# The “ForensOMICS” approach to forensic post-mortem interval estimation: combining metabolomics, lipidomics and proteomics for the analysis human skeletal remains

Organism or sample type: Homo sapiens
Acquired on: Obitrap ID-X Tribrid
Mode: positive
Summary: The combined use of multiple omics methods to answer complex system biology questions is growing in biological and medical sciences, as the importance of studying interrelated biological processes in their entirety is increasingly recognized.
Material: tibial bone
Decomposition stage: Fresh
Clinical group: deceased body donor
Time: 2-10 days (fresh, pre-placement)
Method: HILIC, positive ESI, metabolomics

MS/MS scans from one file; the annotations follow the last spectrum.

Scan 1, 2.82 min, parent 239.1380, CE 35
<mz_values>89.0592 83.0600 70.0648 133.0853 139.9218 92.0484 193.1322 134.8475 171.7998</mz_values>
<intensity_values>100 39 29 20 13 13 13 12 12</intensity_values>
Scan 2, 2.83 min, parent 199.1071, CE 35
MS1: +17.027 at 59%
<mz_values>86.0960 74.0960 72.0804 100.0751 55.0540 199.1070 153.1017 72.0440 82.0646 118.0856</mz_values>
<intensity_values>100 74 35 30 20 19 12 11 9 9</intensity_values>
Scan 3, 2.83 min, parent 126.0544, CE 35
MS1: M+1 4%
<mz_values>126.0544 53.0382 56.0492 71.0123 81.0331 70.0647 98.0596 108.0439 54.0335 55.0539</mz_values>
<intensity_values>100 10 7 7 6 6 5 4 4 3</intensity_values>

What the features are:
1 (239.1380): Best ion formula, uncertain: C12H19N2O3+. (p = 0.83).
Annotated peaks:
  70.0648 C4H8N+
  83.0600 C4H7N2+
  92.0484 C6H6N+
  193.1322 C11H17N2O+ (CH2O2 lost)
2 (199.1071): Likely formula C9H14N2O3 ([M+H]+, ion C9H15N2O3+). (p = 0.74).
Annotated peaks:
  55.0540 C4H7+
  72.0440 C3H6NO+
  72.0804 C4H10N+
  74.0960 C4H12N+
  82.0646 C5H8N+
  86.0960 C5H12N+
  100.0751 C5H10NO+ (C4H5NO2 lost)
  118.0856 C5H12NO2+ (C4H3NO lost)
  153.1017 C8H13N2O+ (CH2O2 lost)
  199.1070 C9H15N2O3+ (precursor)
3 (126.0544): The ion is C6H8NO2+. May be an in-source fragment.
Annotated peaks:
  53.0382 C4H5+ (C2H3NO2 lost)
  54.0335 C3H4N+ (C3H4O2 lost)
  55.0539 C4H7+ (C2HNO2 lost)
  56.0492 C3H6N+ (C3H2O2 lost)
  70.0647 C4H8N+ (C2O2 lost)
  71.0123 C3H3O2+ (C3H5N lost)
  81.0331 C5H5O+ (CH3NO lost)
  98.0596 C5H8NO+ (CO lost)
  108.0439 C6H6NO+ (H2O lost)
  126.0544 C6H8NO2+ (precursor)
